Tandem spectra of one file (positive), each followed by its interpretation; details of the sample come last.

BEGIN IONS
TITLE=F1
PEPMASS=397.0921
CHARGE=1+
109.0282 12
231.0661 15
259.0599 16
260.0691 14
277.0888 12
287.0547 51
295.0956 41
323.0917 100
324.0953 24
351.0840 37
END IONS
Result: C21H17O8+; most likely C21H16O8 as [M+H]+. No structure assigned. (p = 0.90). Eluted at 3.4 min.
Peak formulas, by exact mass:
109.0282 = C6H5O2+
231.0661 = C13H11O4+
259.0599 = C14H11O5+
287.0547 = C15H11O6+
295.0956 = C18H15O4+
323.0917 = C19H15O5+ (loss of C2H2O3)
351.0840 = C20H15O6+ (loss of CH2O2)
Possible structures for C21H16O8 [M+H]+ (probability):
26% CC1=CC(=O)C2(O)C(=O)C3=C(O)C(=O)C4=C(Oc5cc(C)cc(O)c5O4)C3(C)C12
17% CC1=CC(=O)C2(O)C(=O)C3=C(O)C(=O)C4=C(Oc5c(O)cc(C)cc5O4)C3(C)C12
57% none of these

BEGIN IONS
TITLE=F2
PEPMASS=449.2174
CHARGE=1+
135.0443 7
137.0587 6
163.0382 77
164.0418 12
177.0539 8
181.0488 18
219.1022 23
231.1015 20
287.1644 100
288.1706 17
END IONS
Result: Composition C24H33O8+; not identified further. (p = 0.91). Eluted at 4.1 min.
Peak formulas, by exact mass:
135.0443 = C8H7O2+
163.0382 = C9H7O3+
177.0539 = C10H9O3+
181.0488 = C9H9O4+
219.1022 = C13H15O3+
231.1015 = C14H15O3+
287.1644 = C18H23O3+

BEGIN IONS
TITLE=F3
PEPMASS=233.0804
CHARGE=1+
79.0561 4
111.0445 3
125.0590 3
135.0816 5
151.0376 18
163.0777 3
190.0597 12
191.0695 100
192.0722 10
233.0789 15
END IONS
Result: C13H13O4+; most likely C13H12O4 as [M+H]+. No structure assigned. Class: Benzopyrans. (p = 0.99). Eluted at 3.1 min.
Peak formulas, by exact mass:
151.0376 = C8H7O3+ (loss of C5H6O)
191.0695 = C11H11O3+ (loss of C2H2O)
233.0789 = C13H13O4+ precursor
Possible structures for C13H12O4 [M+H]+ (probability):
22% Aloesone, CC(=O)Cc1cc(=O)c2c(C)cc(O)cc2o1
6% 2-acetonyl-5-hydroxy-7-methyl chromone, CC(=O)Cc1cc(=O)c2c(O)cc(C)cc2o1
72% none of these

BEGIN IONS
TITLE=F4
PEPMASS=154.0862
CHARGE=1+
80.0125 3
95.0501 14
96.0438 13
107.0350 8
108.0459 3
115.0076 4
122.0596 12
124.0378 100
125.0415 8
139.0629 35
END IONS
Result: C8H12NO2+; most likely C8H11NO2 as [M+H]+. No structure assigned. Class: Benzene and substituted derivatives. (p = 0.99). Eluted at 0.6 min.
Peak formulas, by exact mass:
95.0501 = C6H7O+ (loss of C2H5NO)
96.0438 = C5H6NO+ (loss of C3H6O)
122.0596 = C7H8NO+ (loss of CH4O)
124.0378 = C6H6NO2+ (loss of C2H6)
Possible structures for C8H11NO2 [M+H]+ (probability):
37% 2,5-dimethoxyaniline, COc1ccc(OC)c(N)c1
19% 2,4-dimethoxyaniline, COc1ccc(N)c(OC)c1
44% none of these

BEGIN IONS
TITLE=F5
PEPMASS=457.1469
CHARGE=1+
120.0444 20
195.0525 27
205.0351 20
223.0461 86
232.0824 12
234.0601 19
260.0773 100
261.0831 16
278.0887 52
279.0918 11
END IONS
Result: C20H21N6O7+; most likely C20H20N6O7 as [M+H]+. No structure assigned. Class: Pteridines and derivatives. (p = 0.96). Eluted at 3.6 min.
Peak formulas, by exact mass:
120.0444 = C7H6NO+
223.0461 = C8H7N4O4+
278.0887 = C11H12N5O4+
Possible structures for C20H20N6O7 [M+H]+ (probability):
45% Terrelumamide A, COC(=O)c1ccccc1NC(=O)C(NC(=O)c1cnc2c(n1)c(O)nc(=O)n2C)C(C)O
15% Isoterrelumamide A, COC(=O)c1ccccc1NC(=O)C(NC(=O)c1cnc2nc(O)n(C)c(=O)c2n1)C(C)O
40% none of these

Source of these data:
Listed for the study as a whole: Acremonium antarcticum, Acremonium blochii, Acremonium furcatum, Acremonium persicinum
Instrument: impact HD
Preparation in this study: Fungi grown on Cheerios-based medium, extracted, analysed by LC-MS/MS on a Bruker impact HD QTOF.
Medium: Cheerios-based medium
Method: LC-MS/MS, Bruker impact HD
Title: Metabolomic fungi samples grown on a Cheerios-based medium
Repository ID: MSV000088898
